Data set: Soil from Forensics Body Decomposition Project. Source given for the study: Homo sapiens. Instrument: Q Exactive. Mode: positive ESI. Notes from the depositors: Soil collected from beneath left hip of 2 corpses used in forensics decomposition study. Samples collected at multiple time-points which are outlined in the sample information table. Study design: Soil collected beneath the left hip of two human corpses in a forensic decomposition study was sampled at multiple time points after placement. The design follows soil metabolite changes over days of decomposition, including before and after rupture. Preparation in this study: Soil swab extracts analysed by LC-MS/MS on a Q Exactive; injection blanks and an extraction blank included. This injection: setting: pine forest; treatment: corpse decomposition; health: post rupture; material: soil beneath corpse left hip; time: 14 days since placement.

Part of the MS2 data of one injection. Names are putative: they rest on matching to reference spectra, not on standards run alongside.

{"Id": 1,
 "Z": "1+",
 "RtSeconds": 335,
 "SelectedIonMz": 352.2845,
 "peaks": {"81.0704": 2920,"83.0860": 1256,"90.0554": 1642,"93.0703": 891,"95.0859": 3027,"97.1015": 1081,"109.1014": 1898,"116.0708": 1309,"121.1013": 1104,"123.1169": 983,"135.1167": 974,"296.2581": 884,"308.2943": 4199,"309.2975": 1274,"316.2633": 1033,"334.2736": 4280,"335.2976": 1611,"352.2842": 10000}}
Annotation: Fragment formulas: 334.2736 C21H36NO2+, 308.2943 C20H38NO+. Ion formula C21H38NO3+; adduct and structure open.

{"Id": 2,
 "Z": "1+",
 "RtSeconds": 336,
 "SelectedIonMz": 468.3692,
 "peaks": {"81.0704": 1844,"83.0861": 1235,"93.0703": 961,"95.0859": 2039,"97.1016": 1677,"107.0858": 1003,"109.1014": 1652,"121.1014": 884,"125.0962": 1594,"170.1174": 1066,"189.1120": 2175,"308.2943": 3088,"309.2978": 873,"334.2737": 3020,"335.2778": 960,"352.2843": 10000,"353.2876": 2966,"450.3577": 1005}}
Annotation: Main product ions: 352.2843 C21H38NO3+, 308.2943 C20H38NO+. Formula C27H49NO5 ([M+H]+), rings plus double bonds: 4. No structure assigned.

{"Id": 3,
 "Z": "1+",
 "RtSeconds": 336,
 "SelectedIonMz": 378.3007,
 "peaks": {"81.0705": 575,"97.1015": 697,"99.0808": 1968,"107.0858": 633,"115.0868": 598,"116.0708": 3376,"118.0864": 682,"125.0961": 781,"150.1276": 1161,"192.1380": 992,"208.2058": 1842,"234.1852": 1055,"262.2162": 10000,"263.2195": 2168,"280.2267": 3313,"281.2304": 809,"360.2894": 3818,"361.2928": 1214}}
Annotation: Ion formula C23H40NO3+; adduct and structure open.

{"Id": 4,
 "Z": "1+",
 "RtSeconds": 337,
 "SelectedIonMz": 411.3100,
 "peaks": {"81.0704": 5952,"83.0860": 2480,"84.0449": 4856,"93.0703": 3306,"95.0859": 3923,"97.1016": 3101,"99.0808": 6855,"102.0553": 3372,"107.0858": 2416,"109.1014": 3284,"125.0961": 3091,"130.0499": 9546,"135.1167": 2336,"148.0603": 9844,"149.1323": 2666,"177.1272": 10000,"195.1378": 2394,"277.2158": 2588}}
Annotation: Ion formula C24H43O5+; adduct and structure open. This ion alone may not settle the call.

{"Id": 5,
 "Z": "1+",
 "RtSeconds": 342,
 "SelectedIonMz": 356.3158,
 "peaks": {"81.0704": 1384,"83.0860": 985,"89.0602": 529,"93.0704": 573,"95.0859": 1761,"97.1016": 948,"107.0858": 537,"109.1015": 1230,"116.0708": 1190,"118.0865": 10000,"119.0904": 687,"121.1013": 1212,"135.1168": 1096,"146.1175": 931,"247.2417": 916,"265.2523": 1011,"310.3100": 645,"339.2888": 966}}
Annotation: Peaks explained: 118.0865 C5H12NO2+, 95.0859 C7H11+, 81.0704 C6H9+. Ion formula C21H42NO3+; adduct and structure open. Class: Carboxylic acids and derivatives.

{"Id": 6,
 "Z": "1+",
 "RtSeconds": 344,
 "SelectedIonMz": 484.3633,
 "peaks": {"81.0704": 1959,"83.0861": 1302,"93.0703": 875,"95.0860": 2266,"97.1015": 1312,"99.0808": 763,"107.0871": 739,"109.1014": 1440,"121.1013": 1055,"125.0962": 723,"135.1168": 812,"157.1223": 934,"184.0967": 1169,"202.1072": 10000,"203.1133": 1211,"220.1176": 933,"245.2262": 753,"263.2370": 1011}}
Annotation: Ion C27H50NO6+, likely [M+H]+ of C27H49NO6; structure open.

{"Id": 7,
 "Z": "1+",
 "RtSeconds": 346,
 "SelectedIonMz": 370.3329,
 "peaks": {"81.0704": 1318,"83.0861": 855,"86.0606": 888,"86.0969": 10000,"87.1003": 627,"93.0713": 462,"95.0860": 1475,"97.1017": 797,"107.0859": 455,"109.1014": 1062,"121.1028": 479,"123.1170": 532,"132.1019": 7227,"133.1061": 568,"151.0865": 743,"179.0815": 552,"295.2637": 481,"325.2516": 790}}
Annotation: Ion C22H44NO3+, likely [M+H]+ of C22H43NO3; structure open. Class: Carboxylic acids and derivatives.
Chance of each structure for C22H43NO3 [M+H]+: Leu-C16:0, CCCCCCCCCCCCCCCC(=O)NC(CC(C)C)C(=O)O: 30%; N-Palmitoyl isoleucine, CCCCCCCCCCCCCCCC(=O)NC(C(=O)O)C(C)CC: 9%; none of these: 61%

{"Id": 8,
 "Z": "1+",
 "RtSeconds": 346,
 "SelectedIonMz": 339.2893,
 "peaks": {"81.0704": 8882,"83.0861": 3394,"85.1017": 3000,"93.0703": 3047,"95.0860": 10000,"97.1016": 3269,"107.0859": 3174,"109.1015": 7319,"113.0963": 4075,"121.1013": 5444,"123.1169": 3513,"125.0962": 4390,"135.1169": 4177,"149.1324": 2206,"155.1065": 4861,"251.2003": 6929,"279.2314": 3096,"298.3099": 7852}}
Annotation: Ion formula C21H39O3+; adduct and structure open.

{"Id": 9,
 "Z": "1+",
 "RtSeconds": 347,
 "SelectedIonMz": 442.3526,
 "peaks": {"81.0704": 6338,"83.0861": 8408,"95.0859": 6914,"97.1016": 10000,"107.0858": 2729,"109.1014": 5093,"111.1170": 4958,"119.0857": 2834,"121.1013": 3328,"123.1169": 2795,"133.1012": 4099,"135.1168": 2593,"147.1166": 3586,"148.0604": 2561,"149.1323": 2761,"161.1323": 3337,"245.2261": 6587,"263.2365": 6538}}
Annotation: Precursor ion composition C25H48NO5+; no structure assigned.

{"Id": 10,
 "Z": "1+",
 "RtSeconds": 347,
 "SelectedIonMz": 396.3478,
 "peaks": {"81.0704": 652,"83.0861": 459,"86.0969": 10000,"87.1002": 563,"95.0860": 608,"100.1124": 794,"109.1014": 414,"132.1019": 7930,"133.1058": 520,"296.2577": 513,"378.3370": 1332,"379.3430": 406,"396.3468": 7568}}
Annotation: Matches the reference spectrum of FA 18:1 amide of leucine: C24H45NO3, ion [M+H]+. Belongs to N-acyl amide.

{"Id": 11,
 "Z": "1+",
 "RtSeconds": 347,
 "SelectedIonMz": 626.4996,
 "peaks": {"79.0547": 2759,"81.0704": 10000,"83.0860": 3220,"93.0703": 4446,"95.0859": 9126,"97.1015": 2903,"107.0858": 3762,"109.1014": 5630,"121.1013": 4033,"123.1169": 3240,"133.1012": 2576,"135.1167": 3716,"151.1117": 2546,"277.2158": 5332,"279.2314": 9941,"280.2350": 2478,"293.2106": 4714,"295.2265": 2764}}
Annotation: Peaks explained: 279.2314 C18H31O2+, 81.0704 C6H9+. Ion C36H68NO7+, likely [M+NH4]+ of C36H64O7; structure open. Class: Fatty Acyls.

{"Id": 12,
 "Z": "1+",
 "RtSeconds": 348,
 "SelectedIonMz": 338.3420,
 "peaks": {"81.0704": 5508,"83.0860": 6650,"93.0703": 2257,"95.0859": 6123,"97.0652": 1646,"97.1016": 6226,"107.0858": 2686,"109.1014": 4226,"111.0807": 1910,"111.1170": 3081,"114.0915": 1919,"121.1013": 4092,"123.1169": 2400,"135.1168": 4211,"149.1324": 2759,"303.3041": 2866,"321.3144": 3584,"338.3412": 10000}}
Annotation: Ion formula C22H44NO+; adduct and structure open. Class: Fatty Acyls.

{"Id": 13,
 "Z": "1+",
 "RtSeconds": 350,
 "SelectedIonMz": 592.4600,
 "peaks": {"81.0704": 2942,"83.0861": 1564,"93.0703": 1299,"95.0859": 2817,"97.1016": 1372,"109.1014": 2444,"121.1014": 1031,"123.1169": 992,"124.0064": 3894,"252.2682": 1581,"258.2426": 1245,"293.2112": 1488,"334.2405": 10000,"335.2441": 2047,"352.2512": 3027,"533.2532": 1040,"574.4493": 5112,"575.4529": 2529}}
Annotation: Ion C32H66NO6S+, likely [M+H]+ of C32H65NO6S; structure open. Class: Fatty Acyls.
Chance of each structure for C32H65NO6S [M+H]+: CC(C)CCCCCCCCCCCC(O)C(CS(=O)(=O)O)NC(=O)C(O)CCCCCCCCCCC(C)C: 34%; CCCCCCCCCCCCCCC(O)C(CS(=O)(=O)O)NC(=O)C(O)CCCCCCCCCCCCC: 12%; none of these: 54%

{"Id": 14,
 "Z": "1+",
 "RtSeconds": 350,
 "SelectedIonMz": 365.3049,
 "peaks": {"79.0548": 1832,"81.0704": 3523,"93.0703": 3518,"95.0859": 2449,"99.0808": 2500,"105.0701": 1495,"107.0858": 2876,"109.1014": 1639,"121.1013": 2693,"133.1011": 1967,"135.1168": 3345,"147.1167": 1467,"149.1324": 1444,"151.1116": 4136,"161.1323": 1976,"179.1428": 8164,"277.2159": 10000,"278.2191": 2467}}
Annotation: Best ion formula, uncertain: C23H41O3+.

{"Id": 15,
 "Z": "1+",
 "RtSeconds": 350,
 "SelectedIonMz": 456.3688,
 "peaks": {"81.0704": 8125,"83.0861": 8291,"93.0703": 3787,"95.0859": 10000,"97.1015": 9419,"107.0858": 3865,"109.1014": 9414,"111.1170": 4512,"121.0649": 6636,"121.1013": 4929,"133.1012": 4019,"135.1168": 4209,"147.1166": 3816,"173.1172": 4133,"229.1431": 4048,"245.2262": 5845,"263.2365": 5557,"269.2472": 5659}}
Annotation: Fragment formulas: 109.1014 C8H13+, 97.1015 C7H13+, 95.0859 C7H11+, 83.0861 C6H11+. Precursor ion composition C26H50NO5+; no structure assigned.

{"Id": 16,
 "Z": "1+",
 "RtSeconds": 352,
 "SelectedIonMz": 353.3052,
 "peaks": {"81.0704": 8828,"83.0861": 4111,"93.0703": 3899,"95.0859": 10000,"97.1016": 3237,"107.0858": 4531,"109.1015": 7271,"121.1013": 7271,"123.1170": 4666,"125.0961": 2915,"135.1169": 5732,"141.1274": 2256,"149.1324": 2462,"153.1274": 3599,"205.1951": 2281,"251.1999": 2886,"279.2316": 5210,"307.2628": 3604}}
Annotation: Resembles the [M+H]+ spectrum of FA 18:1 ethyl ester (m/z 311.2945); the precursor differs by +C2H2O. Formula C22H40O3, [M+H]+. The scaffold is a hypothesis.

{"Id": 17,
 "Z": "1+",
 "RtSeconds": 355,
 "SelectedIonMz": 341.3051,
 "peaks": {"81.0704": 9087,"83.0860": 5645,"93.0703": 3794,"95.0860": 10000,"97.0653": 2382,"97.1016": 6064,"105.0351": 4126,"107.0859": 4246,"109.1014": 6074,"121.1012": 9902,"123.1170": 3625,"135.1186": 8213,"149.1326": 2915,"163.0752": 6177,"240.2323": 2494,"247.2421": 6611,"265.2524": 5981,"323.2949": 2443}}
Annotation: Ion formula C21H41O3+; adduct and structure open. Class: Fatty Acyls.

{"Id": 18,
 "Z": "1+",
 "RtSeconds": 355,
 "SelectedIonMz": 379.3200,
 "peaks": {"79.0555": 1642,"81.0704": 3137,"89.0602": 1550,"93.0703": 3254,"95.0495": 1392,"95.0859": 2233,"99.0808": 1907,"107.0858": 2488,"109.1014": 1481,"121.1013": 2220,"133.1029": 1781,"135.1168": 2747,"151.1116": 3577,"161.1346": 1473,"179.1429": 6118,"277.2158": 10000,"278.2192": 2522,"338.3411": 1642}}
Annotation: Peaks explained: 277.2158 C18H29O2+, 179.1429 C12H19O+, 151.1116 C10H15O+. Ion formula C24H43O3+; adduct and structure open.

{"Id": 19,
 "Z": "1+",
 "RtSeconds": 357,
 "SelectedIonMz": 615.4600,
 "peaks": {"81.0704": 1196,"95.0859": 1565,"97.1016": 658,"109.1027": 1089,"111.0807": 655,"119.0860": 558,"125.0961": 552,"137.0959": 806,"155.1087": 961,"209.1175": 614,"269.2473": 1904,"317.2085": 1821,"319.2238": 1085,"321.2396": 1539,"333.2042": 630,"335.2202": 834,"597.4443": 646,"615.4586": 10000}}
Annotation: Ion formula C36H64NaO6+; adduct and structure open. This ion alone may not settle the call.

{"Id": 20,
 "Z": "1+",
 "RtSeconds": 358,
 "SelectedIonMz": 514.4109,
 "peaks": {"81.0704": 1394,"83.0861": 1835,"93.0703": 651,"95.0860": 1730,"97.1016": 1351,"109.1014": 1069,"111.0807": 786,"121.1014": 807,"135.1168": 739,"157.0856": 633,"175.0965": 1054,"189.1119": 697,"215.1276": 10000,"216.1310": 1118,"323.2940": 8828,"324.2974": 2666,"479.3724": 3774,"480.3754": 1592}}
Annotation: Ion C29H56NO6+, likely [M+NH4]+ of C29H52O6; structure open. Class: Fatty Acyls.
